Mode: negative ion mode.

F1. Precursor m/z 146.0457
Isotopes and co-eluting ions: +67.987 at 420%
102.056; 100 C4H8NO2- (loss of CO2) / 128.035; 49 C5H6NO3- (loss of H2O) / 146.046; 22 precursor / 67.030; 4
Result: C5H9NO4, seen as [M-H]-; assigned to glutamic acid, NC(CCC(=O)O)C(=O)O. Retention 679 s. Collision energy 40.
Chance of each structure for C5H9NO4 [M-H]-: glutamic acid, NC(CCC(=O)O)C(=O)O, p=0.96; none of these, p=0.04

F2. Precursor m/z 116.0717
116.072; 100 precursor / 59.014; 7 C2H3O2- (loss of C3H7N) / 74.025; 2 C2H4NO2- (loss of C3H6) / 89.015; 1 / 73.030; 1 C3H5O2- (loss of C2H5N) / 96.906; 1 / 105.021; 1
Result: The ion is C5H10NO2-. Likely class: Carboxylic acids and derivatives. Retention 684 s. Collision energy 40.

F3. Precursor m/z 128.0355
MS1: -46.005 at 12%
128.036; 100 precursor / 59.014; 5 C2H3O2- (loss of C3H3NO) / 60.017; 2 / 100.903; 2
Result: The ion is C5H6NO3-. Retention 686 s. Collision energy 40.

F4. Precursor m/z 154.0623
59.014; 100 C2H3O2- acetate or sugar cross-ring ion / 154.062; 15 precursor / 93.046; 9 C5H5N2- (loss of CH3NO2) / 137.036; 8 C6H5N2O2- (loss of NH3) / 71.014; 6 C3H3O2- (loss of C3H5N3) / 110.073; 3 / 72.009; 2 / 136.052; 1 / 108.057; 1 / 73.030; 1
Result: C6H9N3O2, seen as [M-H]-; assigned to histidine, NC(Cc1c[nH]cn1)C(=O)O. Likely class: Carboxylic acids and derivatives. Retention 686 s. Collision energy 40.
Chance of each structure for C6H9N3O2 [M-H]-: histidine, NC(Cc1c[nH]cn1)C(=O)O, p=0.95; none of these, p=0.05

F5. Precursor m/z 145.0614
102.056; 100 C4H8NO2- (loss of HNCO) / 127.052; 88 C5H7N2O2- (loss of H2O) / 87.009; 83 C3H3O3- (loss of C2H6N2) / 128.035; 76 C5H6NO3- (loss of NH3) / 145.062; 74 precursor / 109.041; 37 C5H5N2O- (loss of 2 H2O) / 74.025; 30 C2H4NO2- (loss of C3H5NO) / 83.051; 26 / 84.046; 25 C4H6NO- (loss of CH3NO2) / 127.041; 19 / 99.082; 18 / 59.014; 17 C2H3O2- (loss of C3H6N2O) / 125.036; 17 / 82.030; 12 C4H4NO- (loss of CH5NO2) / 101.072; 10 C4H9N2O- (loss of CO2) / 71.050; 10 / 62.958; 8
Result: C5H10N2O3, [M-H]-: Glutamine or an isomer (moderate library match). N=C(O)CCC(N)C(=O)O. Belongs to Organic acids and derivatives > Carboxylic acids and derivatives. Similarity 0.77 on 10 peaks. Retention 687 s. Collision energy 40.

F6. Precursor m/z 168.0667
150.056; 100 C8H8NO2- (loss of H2O) / 122.061; 55 C7H8NO- (loss of CH2O2) / 100.040; 25 / 138.056; 22 C7H8NO2- (loss of CH2O) / 166.051; 20 / 168.067; 14 precursor / 112.041; 8 / 87.009; 8 / 108.046; 7 C6H6NO- (loss of C2H4O2) / 121.054; 5 / 104.121; 4 / 63.887; 3
Result: Level 2: pyridoxine | C8H11NO3 | [M-H]- | Cc1ncc(CO)c(CO)c1O. Belongs to Organoheterocyclic compounds > Pyridines and derivatives. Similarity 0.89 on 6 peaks. Retention 691 s. Collision energy 40.

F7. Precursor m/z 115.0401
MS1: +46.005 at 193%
71.050; 100 C4H7O- (loss of CO2) / 115.040; 60 precursor / 97.030; 32 C5H5O2- (loss of H2O) / 71.014; 12 C3H3O2- (loss of C2H4O) / 56.911; 9 / 52.986; 8
Result: C5H7O3-; most likely C5H8O3 as [M-H]-. No structure assigned. Retention 694 s. Collision energy 40.
Chance of each structure for C5H8O3 [M-H]-: Levulinic acid, CC(=O)CCC(=O)O, p=0.17; 5-oxopentanoate, O=CCCCC(=O)O, p=0.15; none of these, p=0.68

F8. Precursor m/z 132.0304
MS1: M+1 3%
88.041; 100 C3H6NO2- (loss of CO2) / 132.030; 49 precursor / 115.004; 37 C4H3O4- (loss of NH3) / 71.014; 12 C3H3O2- (loss of CH3NO2) / 75.058; 2 / 73.048; 2
Result: C4H7NO4, seen as [M-H]-; assigned to Aspartic acid, NC(CC(=O)O)C(=O)O. Retention 695 s. Collision energy 40.
Chance of each structure for C4H7NO4 [M-H]-: Aspartic acid, NC(CC(=O)O)C(=O)O, p=0.97; none of these, p=0.03

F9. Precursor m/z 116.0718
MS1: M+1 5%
116.072; 100 precursor / 59.014; 4 C2H3O2- (loss of C3H7N) / 73.030; 2 C3H5O2- (loss of C2H5N) / 74.025; 1 C2H4NO2- (loss of C3H6)
Result: The ion is C5H10NO2-. Retention 696 s. Collision energy 40.

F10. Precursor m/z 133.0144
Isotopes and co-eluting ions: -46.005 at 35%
115.004; 100 C4H3O4- (loss of H2O) / 133.014; 36 precursor / 71.014; 34 C3H3O2- (loss of CH2O3) / 89.044; 11 / 72.993; 8 C2HO3- (loss of C2H4O2) / 59.014; 4 / 89.025; 4 / 88.041; 3 / 116.008; 3 / 87.045; 3 / 96.855; 2
Result: The ion is C4H5O5-. Likely class: Hydroxy acids and derivatives. Retention 697 s. Collision energy 40.

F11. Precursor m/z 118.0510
59.014; 100 C2H3O2- (loss of C2H5NO) / 76.970; 79 / 74.025; 55 C2H4NO2- (loss of C2H4O) / 72.009; 31 C2H2NO2- (loss of C2H6O) / 118.051; 20 precursor / 101.007; 11 / 94.981; 10 / 60.975; 5 / 60.017; 3 / 75.872; 2
Result: C4H8NO3-; most likely C4H9NO3 as [M-H]-. No structure assigned. Retention 701 s. Collision energy 40.
Chance of each structure for C4H9NO3 [M-H]-: .gamma.-Amino-.beta.-hydroxybutyric acid, NCC(O)CC(=O)O, p=0.38; threonine, CC(O)C(N)C(=O)O, p=0.11; N-ethoxy-N-hydroxyacetamide, CCON(O)C(C)=O, p=0.05; N-hydroxy-N-(2-hydroxyethyl)acetamide, CC(=O)N(O)CCO, p=0.03; none of these, p=0.43

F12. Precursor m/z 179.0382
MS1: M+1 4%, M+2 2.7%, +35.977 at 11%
59.014; 100 C2H3O2- / 89.025; 19 C3H5O3- (loss of C3H6OS) / 101.024; 18 C4H5O3- (loss of C2H6OS) / 71.014; 15 C3H3O2- / 99.006; 8 / 73.030; 5 C3H5O2- / 85.030; 4 C4H5O2- (loss of C2H6O2S) / 119.035; 4 C4H7O4- (loss of C2H4S) / 61.018; 4 / 60.017; 3 / 113.024; 2 / 131.035; 2 / 98.972; 2 / 163.061; 2 / 97.029; 2 / 71.971; 2 / 55.019; 1
Result: C6H11O4S-; most likely C6H12O4S as [M-H]-. No structure assigned. Retention 701 s. Collision energy 40.
Chance of each structure for C6H12O4S [M-H]-: S5-methyl-5-thio-ribose, CSCC1OC(O)C(O)C1O, p=0.22; 2-(hydroxymethyl)-5-methylsulfanyloxolane-3,4-diol, CSC1OC(CO)C(O)C1O, p=0.12; 2-(hydroxymethyl)-5-sulfanyloxane-3,4-diol, OCC1OCC(S)C(O)C1O, p=0.03; 2-(sulfanylmethyl)oxane-3,4,5-triol, OC1COC(CS)C(O)C1O (in silico), p=0.03; none of these, p=0.60

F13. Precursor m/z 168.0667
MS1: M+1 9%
150.056; 100 C8H8NO2- (loss of H2O) / 122.061; 59 C7H8NO- (loss of CH2O2) / 166.051; 25 / 138.056; 21 C7H8NO2- (loss of CH2O) / 168.067; 21 precursor / 108.046; 14 C6H6NO- (loss of C2H4O2) / 121.053; 7 / 100.040; 6 / 87.009; 4 / 135.033; 4 / 141.957; 3 / 110.922; 3
Result: [M-H]-, C8H11NO3, Cc1ncc(CO)c(CO)c1O, pyridoxine [level 2]. Belongs to Organoheterocyclic compounds / Pyridines and derivatives. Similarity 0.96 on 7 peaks. Retention 702 s. Collision energy 40.

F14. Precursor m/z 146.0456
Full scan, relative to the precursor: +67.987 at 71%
102.056; 100 C4H8NO2- (loss of CO2) / 128.036; 65 C5H6NO3- (loss of H2O) / 74.025; 39 C2H4NO2- (loss of C3H4O2) / 146.047; 27 precursor / 61.988; 21 / 118.030; 8 / 89.025; 8 C3H5O3- (loss of C2H3NO) / 117.090; 5
Result: The ion is C5H8NO4-. Likely class: Carboxylic acids and derivatives. Retention 704 s. Collision energy 40.

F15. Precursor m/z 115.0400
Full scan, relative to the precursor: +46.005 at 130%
71.050; 100 C4H7O- (loss of CO2) / 115.040; 72 precursor / 97.030; 22 C5H5O2- (loss of H2O) / 55.020; 11 C3H3O- (loss of C2H4O2)
Result: The ion is C5H7O3-. Retention 706 s. Collision energy 40.

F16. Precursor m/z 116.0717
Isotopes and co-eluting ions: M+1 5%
116.072; 100 precursor / 59.014; 4 C2H3O2- (loss of C3H7N) / 74.025; 2 C2H4NO2- (loss of C3H6) / 73.030; 2 C3H5O2- (loss of C2H5N)
Result: The ion is C5H10NO2-. Likely class: Carboxylic acids and derivatives. Retention 707 s. Collision energy 40.

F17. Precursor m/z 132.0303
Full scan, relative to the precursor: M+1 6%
88.041; 100 C3H6NO2- (loss of CO2) / 132.030; 43 precursor / 115.004; 40 C4H3O4- (loss of NH3) / 71.014; 17 C3H3O2- (loss of CH3NO2) / 114.020; 6 C4H4NO3- (loss of H2O) / 72.009; 4 / 59.014; 2
Result: C4H7NO4, seen as [M-H]-; assigned to Aspartic acid, NC(CC(=O)O)C(=O)O. Likely class: Carboxylic acids and derivatives. Retention 707 s. Collision energy 40.
Chance of each structure for C4H7NO4 [M-H]-: Aspartic acid, NC(CC(=O)O)C(=O)O, p=0.97; none of these, p=0.03

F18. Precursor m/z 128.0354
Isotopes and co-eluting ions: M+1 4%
128.036; 100 precursor / 82.030; 3 C4H4NO- (loss of CH2O2) / 83.891; 2 / 59.013; 2 C2H3O2- (loss of C3H3NO)
Result: The ion is C5H6NO3-. Retention 709 s. Collision energy 40.

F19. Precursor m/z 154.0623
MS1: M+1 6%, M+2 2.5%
59.014; 100 C2H3O2- acetate or sugar cross-ring ion / 154.062; 14 precursor / 93.046; 8 C5H5N2- (loss of CH3NO2) / 137.036; 7 C6H5N2O2- (loss of NH3) / 110.072; 3 / 136.052; 1 / 72.009; 1 / 94.981; 1
Result: C6H9N3O2, seen as [M-H]-; assigned to histidine, NC(Cc1c[nH]cn1)C(=O)O. Likely class: Carboxylic acids and derivatives. Retention 709 s. Collision energy 40.
Chance of each structure for C6H9N3O2 [M-H]-: histidine, NC(Cc1c[nH]cn1)C(=O)O, p=0.95; none of these, p=0.05

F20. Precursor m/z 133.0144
115.004; 100 C4H3O4- (loss of H2O) / 71.014; 43 C3H3O2- (loss of CH2O3) / 133.015; 36 precursor / 115.921; 6 / 72.993; 6 C2HO3- (loss of C2H4O2) / 116.007; 5 / 89.024; 5 C3H5O3- (loss of CO2) / 59.013; 4 C2H3O2- (loss of C2H2O3) / 88.041; 4 / 87.046; 3 / 51.895; 2
Result: The ion is C4H5O5-. Retention 711 s. Collision energy 40.

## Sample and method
Species: Mus musculus
Acquired on: Thermo Q Exactive Plus Orbitrap
Sample: genotype: ApoE knockout; material: bone marrow-derived macrophages; treatment: untreated; chromatography: HILIC; XBridge Amide (100 x 4.6mm, 3.5um)
Study: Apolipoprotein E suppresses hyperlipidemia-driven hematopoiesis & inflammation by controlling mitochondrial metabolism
